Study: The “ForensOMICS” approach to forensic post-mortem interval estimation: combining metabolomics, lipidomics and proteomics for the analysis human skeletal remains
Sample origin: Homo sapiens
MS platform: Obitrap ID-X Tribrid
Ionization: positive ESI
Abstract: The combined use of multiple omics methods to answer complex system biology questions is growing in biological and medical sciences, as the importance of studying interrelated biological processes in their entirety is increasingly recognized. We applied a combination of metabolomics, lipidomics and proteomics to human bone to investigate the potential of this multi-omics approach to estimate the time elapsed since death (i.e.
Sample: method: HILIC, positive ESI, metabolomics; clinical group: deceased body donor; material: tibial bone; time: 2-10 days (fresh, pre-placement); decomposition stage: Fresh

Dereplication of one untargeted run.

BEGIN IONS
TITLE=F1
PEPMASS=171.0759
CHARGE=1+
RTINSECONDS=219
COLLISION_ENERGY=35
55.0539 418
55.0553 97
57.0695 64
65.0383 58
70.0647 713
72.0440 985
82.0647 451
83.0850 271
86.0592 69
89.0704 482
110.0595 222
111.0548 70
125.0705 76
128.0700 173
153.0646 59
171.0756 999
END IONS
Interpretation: The ion is C7H11N2O3+. Confidence 0.99.
Annotated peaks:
m/z 171.0756 C7H11N2O3+ precursor
m/z 153.0646 C7H9N2O2+
m/z 128.0700 C6H10NO2+
m/z 125.0705 C6H9N2O+
m/z 111.0548 C5H7N2O+
m/z 110.0595 C6H8NO+
m/z 89.0704 C3H9N2O+
m/z 86.0592 C4H8NO+
m/z 83.0850 C6H11+
m/z 82.0647 C5H8N+
m/z 72.0440 C3H6NO+
m/z 70.0647 C4H8N+
m/z 65.0383 C5H5+
m/z 57.0695 C4H9+
m/z 55.0539 C4H7+

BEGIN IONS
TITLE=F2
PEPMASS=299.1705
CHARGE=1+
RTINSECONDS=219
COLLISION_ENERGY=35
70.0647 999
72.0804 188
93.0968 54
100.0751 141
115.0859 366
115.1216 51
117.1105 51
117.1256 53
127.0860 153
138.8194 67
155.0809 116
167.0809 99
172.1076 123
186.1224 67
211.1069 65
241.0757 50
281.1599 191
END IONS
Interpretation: C13H23N4O4+; most likely C13H22N4O4 as [M+H]+. No structure assigned. Confidence 0.96.
Annotated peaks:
m/z 281.1599 C13H21N4O3+
m/z 211.1069 C10H15N2O3+
m/z 186.1224 C8H16N3O2+
m/z 172.1076 C7H14N3O2+
m/z 167.0809 C8H11N2O2+
m/z 155.0809 C7H11N2O2+
m/z 127.0860 C6H11N2O+
m/z 115.1216 C6H15N2+
m/z 115.0859 C5H11N2O+
m/z 100.0751 C5H10NO+
m/z 72.0804 C4H10N+
m/z 70.0647 C4H8N+
Candidates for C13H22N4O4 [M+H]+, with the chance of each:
0.13 CC(C)C(NC=O)C(=O)NCC(=O)N1CCCC1C(N)=O (in silico)
0.87 not listed

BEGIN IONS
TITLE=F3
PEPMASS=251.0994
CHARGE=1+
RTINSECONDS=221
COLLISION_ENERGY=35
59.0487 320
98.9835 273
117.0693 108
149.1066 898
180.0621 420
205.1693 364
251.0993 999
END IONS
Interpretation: C10H16N2NaO4+; most likely C10H16N2O4 as [M+Na]+. No structure assigned. This ion alone may not settle the call. Confidence 0.93.
Annotated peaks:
m/z 251.0993 C10H16N2NaO4+ precursor
m/z 180.0621 C7H11NNaO3+
m/z 149.1066 C9H13N2+
m/z 117.0693 C9H9+
m/z 59.0487 C3H7O+

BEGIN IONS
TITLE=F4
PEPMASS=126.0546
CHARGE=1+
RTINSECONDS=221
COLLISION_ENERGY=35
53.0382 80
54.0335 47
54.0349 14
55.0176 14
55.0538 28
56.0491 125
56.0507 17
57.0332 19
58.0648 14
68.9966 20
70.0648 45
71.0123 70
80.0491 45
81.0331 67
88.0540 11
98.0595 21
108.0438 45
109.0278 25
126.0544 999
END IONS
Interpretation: The ion is C6H8NO2+. Confidence 1.00.
Annotated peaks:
m/z 126.0544 C6H8NO2+ precursor
m/z 109.0278 C6H5O2+
m/z 108.0438 C6H6NO+
m/z 98.0595 C5H8NO+
m/z 81.0331 C5H5O+
m/z 80.0491 C5H6N+
m/z 71.0123 C3H3O2+
m/z 70.0648 C4H8N+
m/z 68.9966 C3HO2+
m/z 57.0332 C3H5O+
m/z 56.0491 C3H6N+
m/z 55.0538 C4H7+
m/z 55.0176 C3H3O+
m/z 54.0335 C3H4N+
m/z 53.0382 C4H5+

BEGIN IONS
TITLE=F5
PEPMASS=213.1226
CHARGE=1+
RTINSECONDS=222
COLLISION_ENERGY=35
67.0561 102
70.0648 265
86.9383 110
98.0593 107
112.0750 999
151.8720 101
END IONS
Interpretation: The ion is C10H17N2O3+. Confidence 0.99.
Annotated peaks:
m/z 112.0750 C6H10NO+
m/z 98.0593 C5H8NO+
m/z 70.0648 C4H8N+

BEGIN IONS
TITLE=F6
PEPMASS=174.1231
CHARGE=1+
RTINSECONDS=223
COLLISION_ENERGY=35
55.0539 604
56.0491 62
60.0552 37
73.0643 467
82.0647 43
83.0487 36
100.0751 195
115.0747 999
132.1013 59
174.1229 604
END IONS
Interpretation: C7H16N3O2+; most likely C7H15N3O2 as [M+H]+. No structure assigned. Confidence 0.99.
Annotated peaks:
m/z 174.1229 C7H16N3O2+ precursor
m/z 132.1013 C6H14NO2+
m/z 115.0747 C6H11O2+
m/z 100.0751 C5H10NO+
m/z 82.0647 C5H8N+
m/z 73.0643 C4H9O+
m/z 56.0491 C3H6N+
m/z 55.0539 C4H7+

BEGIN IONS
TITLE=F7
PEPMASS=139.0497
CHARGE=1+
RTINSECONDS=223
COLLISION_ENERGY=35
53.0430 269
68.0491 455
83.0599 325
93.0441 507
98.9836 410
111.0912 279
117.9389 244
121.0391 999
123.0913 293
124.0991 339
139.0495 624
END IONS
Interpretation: C6H7N2O2+; most likely C6H6N2O2 as [M+H]+. No structure assigned. Confidence 0.96.
Annotated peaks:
m/z 139.0495 C6H7N2O2+ precursor
m/z 121.0391 C6H5N2O+
m/z 93.0441 C5H5N2+
m/z 83.0599 C4H7N2+
m/z 68.0491 C4H6N+
Candidates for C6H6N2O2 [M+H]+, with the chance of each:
0.23 Urocanic acid, O=C(O)C=Cc1cnc[nH]1
0.08 2-aminonicotinic acid, Nc1ncccc1C(=O)O
0.69 not listed

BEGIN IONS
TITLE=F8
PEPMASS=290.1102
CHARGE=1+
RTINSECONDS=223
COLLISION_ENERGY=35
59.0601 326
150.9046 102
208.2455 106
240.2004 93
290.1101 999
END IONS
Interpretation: The ion is C12H17N3NaO4+. This ion alone may not settle the call. Confidence 0.97.
Annotated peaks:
m/z 290.1101 C12H17N3NaO4+ precursor
m/z 59.0601 C2H7N2+
